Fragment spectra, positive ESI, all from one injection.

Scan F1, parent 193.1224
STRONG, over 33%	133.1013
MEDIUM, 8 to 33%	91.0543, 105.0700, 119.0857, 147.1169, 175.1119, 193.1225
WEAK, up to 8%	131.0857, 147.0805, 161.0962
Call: The ion is C12H17O2+. Estimated probability 1.00. Eluted at 7.0 min.
Peak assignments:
  91.0543 C7H7+
  105.0700 C8H9+ (C4H8O2 lost)
  119.0857 C9H11+ (C3H6O2 lost)
  147.0805 C10H11O+ (C2H6O lost)
  147.1169 C11H15+ (CH2O2 lost)
  161.0962 C11H13O+ (CH4O lost)
  175.1119 C12H15O+ (H2O lost)
  193.1225 C12H17O2+ precursor

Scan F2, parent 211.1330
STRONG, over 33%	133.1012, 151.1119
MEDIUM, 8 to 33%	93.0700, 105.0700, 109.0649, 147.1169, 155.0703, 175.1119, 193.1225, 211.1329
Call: Level 2: Jasmonic acid | C12H18O3 | [M+H]+ | CCC=CCC1C(=O)CCC1CC(=O)O. Eluted at 7.1 min.
Peak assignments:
  93.0700 C7H9+
  105.0700 C8H9+
  109.0649 C7H9O+
  147.1169 C11H15+ (CH2O2 + H2O lost)
  151.1119 C10H15O+ (piece *C1CCC(=O)C1CC=CCC)
  155.0703 C8H11O3+ (piece *CC1C(=O)CCC1CC(=O)O)
  175.1119 C12H15O+ (2 H2O lost)
  193.1225 C12H17O2+ (H2O lost)
  211.1329 C12H19O3+ precursor

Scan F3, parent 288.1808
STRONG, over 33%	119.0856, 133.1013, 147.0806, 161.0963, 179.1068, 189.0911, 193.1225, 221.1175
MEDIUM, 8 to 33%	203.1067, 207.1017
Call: The ion is C14H26NO5+. Estimated probability 1.00. Eluted at 7.1 min.
Peak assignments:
  119.0856 C9H11+
  147.0806 C10H11O+
  161.0963 C11H13O+
  179.1068 C11H15O2+
  189.0911 C12H13O2+ (C2H13NO3 lost)
  193.1225 C12H17O2+ (C2H9NO3 lost)
  203.1067 C13H15O2+ (CH11NO3 lost)
  207.1017 C12H15O3+ (C2H11NO2 lost)
  221.1175 C13H17O3+ (CH9NO2 lost)

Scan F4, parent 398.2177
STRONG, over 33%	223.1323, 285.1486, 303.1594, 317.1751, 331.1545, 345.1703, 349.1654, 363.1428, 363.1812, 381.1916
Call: Likely formula C20H28O7 ([M+NH4]+, ion C20H32NO7+). Estimated probability 0.96. Eluted at 7.1 min.
Peak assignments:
  223.1323 C13H19O3+
  285.1486 C18H21O3+
  303.1594 C18H23O4+ (C2H9NO3 lost)
  317.1751 C19H25O4+ (CH7NO3 lost)
  331.1545 C19H23O5+ (CH9NO2 lost)
  345.1703 C20H25O5+ (2 H2O + NH3 lost)
  349.1654 C19H25O6+ (CH7NO lost)
  363.1812 C20H27O6+ (H2O + NH3 lost)
  381.1916 C20H29O7+ (NH3 lost)

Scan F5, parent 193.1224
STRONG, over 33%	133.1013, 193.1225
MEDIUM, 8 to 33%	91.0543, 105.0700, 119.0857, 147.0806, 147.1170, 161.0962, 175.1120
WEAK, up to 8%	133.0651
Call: The ion is C12H17O2+. Estimated probability 1.00. Eluted at 7.1 min.
Peak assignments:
  91.0543 C7H7+
  105.0700 C8H9+ (C4H8O2 lost)
  119.0857 C9H11+ (C3H6O2 lost)
  133.0651 C9H9O+ (C3H8O lost)
  147.0806 C10H11O+ (C2H6O lost)
  147.1170 C11H15+ (CH2O2 lost)
  161.0962 C11H13O+ (CH4O lost)
  175.1120 C12H15O+ (H2O lost)
  193.1225 C12H17O2+ precursor

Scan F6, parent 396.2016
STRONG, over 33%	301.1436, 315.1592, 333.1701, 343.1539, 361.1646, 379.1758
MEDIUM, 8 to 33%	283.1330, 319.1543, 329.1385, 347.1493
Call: Likely formula C20H26O7 ([M+NH4]+, ion C20H30NO7+). Estimated probability 0.96. Eluted at 7.1 min.
Peak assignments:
  283.1330 C18H19O3+
  301.1436 C18H21O4+ (C2H9NO3 lost)
  315.1592 C19H23O4+ (CH7NO3 lost)
  319.1543 C18H23O5+ (C2H7NO2 lost)
  329.1385 C19H21O5+ (CH9NO2 lost)
  333.1701 C19H25O5+ (CH5NO2 lost)
  343.1539 C20H23O5+ (2 H2O + NH3 lost)
  347.1493 C19H23O6+ (CH7NO lost)
  361.1646 C20H25O6+ (H2O + NH3 lost)
  379.1758 C20H27O7+ (NH3 lost)

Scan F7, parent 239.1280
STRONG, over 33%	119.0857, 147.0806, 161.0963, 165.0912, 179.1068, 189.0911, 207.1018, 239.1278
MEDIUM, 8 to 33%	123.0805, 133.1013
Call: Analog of Methyl jasmonate (CCC=CCC1C(=O)CCC1CC(=O)OC); mass difference +13.9793, +O -H2. Formula C13H18O4, [M+H]+. Probably CH2 oxidized to a carbonyl; the site is not known. The formula is firmer than the structure. Eluted at 7.1 min.
Peak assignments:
  119.0857 C9H11+
  123.0805 C8H11O+
  147.0806 C10H11O+ (C3H8O3 lost)
  161.0963 C11H13O+ (C2H6O3 lost)
  165.0912 C10H13O2+ (C3H6O2 lost)
  179.1068 C11H15O2+ (C2H4O2 lost)
  189.0911 C12H13O2+ (CH6O2 lost)
  207.1018 C12H15O3+ (CH4O lost)
  239.1278 C13H19O4+ precursor

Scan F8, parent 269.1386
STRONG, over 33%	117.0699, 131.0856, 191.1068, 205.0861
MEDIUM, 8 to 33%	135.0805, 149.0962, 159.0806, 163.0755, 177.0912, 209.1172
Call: The ion is C14H21O5+. Estimated probability 1.00. Eluted at 7.1 min.
Peak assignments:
  117.0699 C9H9+
  135.0805 C9H11O+
  159.0806 C11H11O+
  163.0755 C10H11O2+
  177.0912 C11H13O2+ (C3H8O3 lost)
  191.1068 C12H15O2+ (C2H6O3 lost)
  205.0861 C12H13O3+ (C2H8O2 lost)
  209.1172 C12H17O3+ (C2H4O2 lost)

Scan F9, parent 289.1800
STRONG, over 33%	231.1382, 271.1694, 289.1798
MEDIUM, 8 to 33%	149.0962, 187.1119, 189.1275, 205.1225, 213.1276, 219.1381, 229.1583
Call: The ion is C18H25O3+. Estimated probability 1.00. Eluted at 7.1 min.
Peak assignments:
  187.1119 C13H15O+
  189.1275 C13H17O+
  205.1225 C13H17O2+ (C5H8O lost)
  213.1276 C15H17O+ (C3H8O2 lost)
  219.1381 C14H19O2+ (C4H6O lost)
  229.1583 C16H21O+ (C2H4O2 lost)
  231.1382 C15H19O2+ (C3H6O lost)
  271.1694 C18H23O2+ (H2O lost)
  289.1798 C18H25O3+ precursor

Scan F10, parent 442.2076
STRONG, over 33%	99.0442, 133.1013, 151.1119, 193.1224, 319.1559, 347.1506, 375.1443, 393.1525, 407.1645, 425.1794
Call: Likely formula C21H28O9 ([M+NH4]+, ion C21H32NO9+). Estimated probability 0.98. Eluted at 7.1 min.
Peak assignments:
  99.0442 C5H7O2+
  151.1119 C10H15O+
  193.1224 C12H17O2+
  375.1443 C20H23O7+ (CH9NO2 lost)

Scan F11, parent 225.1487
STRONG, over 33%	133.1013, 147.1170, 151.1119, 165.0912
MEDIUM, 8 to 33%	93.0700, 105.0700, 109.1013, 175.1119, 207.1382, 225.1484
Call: Likely formula C13H20O3 ([M+H]+, ion C13H21O3+). Estimated probability 0.96. Eluted at 7.0 min.
Ranked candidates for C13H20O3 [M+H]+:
  Methyl jasmonate, CCC=CCC1C(=O)CCC1CC(=O)OC (0.22)
  none of these (0.78)
Peak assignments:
  93.0700 C7H9+
  105.0700 C8H9+
  109.1013 C8H13+
  147.1170 C11H15+ (C2H6O3 lost)
  151.1119 C10H15O+ (C3H6O2 lost)
  165.0912 C10H13O2+ (C3H8O lost)
  175.1119 C12H15O+ (CH6O2 lost)
  207.1382 C13H19O2+ (H2O lost)
  225.1484 C13H21O3+ precursor

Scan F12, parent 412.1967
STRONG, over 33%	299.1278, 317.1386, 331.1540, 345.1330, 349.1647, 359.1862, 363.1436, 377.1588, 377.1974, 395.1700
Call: Likely formula C20H26O8 ([M+NH4]+, ion C20H30NO8+). Estimated probability 0.96. Eluted at 7.0 min.
Peak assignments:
  299.1278 C18H19O4+
  317.1386 C18H21O5+ (C2H9NO3 lost)
  331.1540 C19H23O5+ (CH7NO3 lost)
  345.1330 C19H21O6+ (CH9NO2 lost)
  349.1647 C19H25O6+ (CH5NO2 lost)
  363.1436 C19H23O7+ (CH7NO lost)
  377.1588 C20H25O7+ (H2O + NH3 lost)
  395.1700 C20H27O8+ (NH3 lost)

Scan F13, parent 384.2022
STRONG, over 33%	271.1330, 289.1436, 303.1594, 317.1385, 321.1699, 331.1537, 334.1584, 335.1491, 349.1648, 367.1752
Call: Likely formula C19H26O7 ([M+NH4]+, ion C19H30NO7+). Estimated probability 0.95. Eluted at 7.1 min.
Peak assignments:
  271.1330 C17H19O3+
  289.1436 C17H21O4+ (C2H9NO3 lost)
  303.1594 C18H23O4+ (CH7NO3 lost)
  317.1385 C18H21O5+ (CH9NO2 lost)
  321.1699 C18H25O5+ (CH5NO2 lost)
  331.1537 C19H23O5+ (2 H2O + NH3 lost)
  335.1491 C18H23O6+ (CH7NO lost)
  349.1648 C19H25O6+ (H2O + NH3 lost)
  367.1752 C19H27O7+ (NH3 lost)

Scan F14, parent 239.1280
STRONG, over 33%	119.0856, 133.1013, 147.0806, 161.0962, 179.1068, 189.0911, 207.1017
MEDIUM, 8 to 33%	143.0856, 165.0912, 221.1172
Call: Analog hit: Methyl jasmonate | CCC=CCC1C(=O)CCC1CC(=O)OC | [M+H]+ | delta +13.9793 | +O -H2. That gives C13H18O4 ([M+H]+). The scaffold is a hypothesis. Eluted at 7.0 min.
Peak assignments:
  119.0856 C9H11+
  147.0806 C10H11O+ (C3H8O3 lost)
  161.0962 C11H13O+ (C2H6O3 lost)
  165.0912 C10H13O2+ (C3H6O2 lost)
  179.1068 C11H15O2+ (C2H4O2 lost)
  189.0911 C12H13O2+ (CH6O2 lost)
  207.1017 C12H15O3+ (CH4O lost)
  221.1172 C13H17O3+ (H2O lost)

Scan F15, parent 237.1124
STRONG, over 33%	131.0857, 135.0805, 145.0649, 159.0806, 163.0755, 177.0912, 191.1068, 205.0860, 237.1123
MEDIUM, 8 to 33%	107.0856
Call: The ion is C13H17O4+. Estimated probability 1.00. Eluted at 7.0 min.
Peak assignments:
  107.0856 C8H11+
  135.0805 C9H11O+
  145.0649 C10H9O+ (C3H8O3 lost)
  159.0806 C11H11O+ (C2H6O3 lost)
  163.0755 C10H11O2+ (C3H6O2 lost)
  177.0912 C11H13O2+ (C2H4O2 lost)
  191.1068 C12H15O2+ (CH2O2 lost)
  205.0860 C12H13O3+ (CH4O lost)
  237.1123 C13H17O4+ precursor

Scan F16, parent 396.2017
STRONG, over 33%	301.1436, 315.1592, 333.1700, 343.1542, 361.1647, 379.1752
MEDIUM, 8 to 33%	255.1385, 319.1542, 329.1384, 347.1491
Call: Likely formula C20H26O7 ([M+NH4]+, ion C20H30NO7+). Estimated probability 0.97. Eluted at 6.9 min.
Peak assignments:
  255.1385 C17H19O2+
  301.1436 C18H21O4+ (C2H9NO3 lost)
  315.1592 C19H23O4+ (CH7NO3 lost)
  319.1542 C18H23O5+ (C2H7NO2 lost)
  329.1384 C19H21O5+ (CH9NO2 lost)
  333.1700 C19H25O5+ (CH5NO2 lost)
  343.1542 C20H23O5+ (2 H2O + NH3 lost)
  347.1491 C19H23O6+ (CH7NO lost)
  361.1647 C20H25O6+ (H2O + NH3 lost)
  379.1752 C20H27O7+ (NH3 lost)

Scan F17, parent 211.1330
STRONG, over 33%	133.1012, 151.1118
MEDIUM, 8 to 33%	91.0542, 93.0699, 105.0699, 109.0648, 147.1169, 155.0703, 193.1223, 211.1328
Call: Jasmonic acid, C12H18O3, [M+H]+, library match (level 2). SMILES CCC=CCC1C(=O)CCC1CC(=O)O. Eluted at 7.0 min.
Peak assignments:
  91.0542 C7H7+
  93.0699 C7H9+
  105.0699 C8H9+
  109.0648 C7H9O+
  147.1169 C11H15+ (CH2O2 + H2O lost)
  151.1118 C10H15O+ (piece *C1CCC(=O)C1CC=CCC)
  155.0703 C8H11O3+ (piece *CC1C(=O)CCC1CC(=O)O)
  193.1223 C12H17O2+ (H2O lost)
  211.1328 C12H19O3+ precursor

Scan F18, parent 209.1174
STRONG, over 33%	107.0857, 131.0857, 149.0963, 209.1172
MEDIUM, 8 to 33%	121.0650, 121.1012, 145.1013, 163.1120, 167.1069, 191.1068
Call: The ion is C12H17O3+. Estimated probability 1.00. Eluted at 7.0 min.
Peak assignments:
  107.0857 C8H11+
  121.0650 C8H9O+ (C4H8O2 lost)
  121.1012 C9H13+ (C3H4O3 lost)
  163.1120 C11H15O+ (CH2O2 lost)
  167.1069 C10H15O2+ (C2H2O lost)
  191.1068 C12H15O2+ (H2O lost)
  209.1172 C12H17O3+ precursor

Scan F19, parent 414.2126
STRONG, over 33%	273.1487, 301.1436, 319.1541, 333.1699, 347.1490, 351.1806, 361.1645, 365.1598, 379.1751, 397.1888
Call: Likely formula C20H28O8 ([M+NH4]+, ion C20H32NO8+). Estimated probability 0.96. Eluted at 7.1 min.
Peak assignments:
  273.1487 C17H21O3+
  301.1436 C18H21O4+
  319.1541 C18H23O5+ (C2H9NO3 lost)
  333.1699 C19H25O5+ (CH7NO3 lost)
  347.1490 C19H23O6+ (CH9NO2 lost)
  351.1806 C19H27O6+ (CH5NO2 lost)
  361.1645 C20H25O6+ (2 H2O + NH3 lost)
  365.1598 C19H25O7+ (CH7NO lost)
  379.1751 C20H27O7+ (H2O + NH3 lost)

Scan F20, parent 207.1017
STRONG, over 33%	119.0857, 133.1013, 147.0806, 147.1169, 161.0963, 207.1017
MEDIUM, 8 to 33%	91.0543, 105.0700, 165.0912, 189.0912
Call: The ion is C12H15O3+. Possibly formed in the source. Estimated probability 1.00. Eluted at 7.0 min.
Peak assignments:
  91.0543 C7H7+
  105.0700 C8H9+
  119.0857 C9H11+ (C3H4O3 lost)
  147.0806 C10H11O+ (C2H4O2 lost)
  161.0963 C11H13O+ (CH2O2 lost)
  165.0912 C10H13O2+ (C2H2O lost)
  189.0912 C12H13O2+ (H2O lost)
  207.1017 C12H15O3+ precursor

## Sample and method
Source given for the study: Ocean Environmental Samples
Mass spectrometer: Q Exactive
Setting: ocean, CCE P2107 cruise
Method: Q Exactive
Project: 220420 CCEP2107JA EnvMetabOrbi
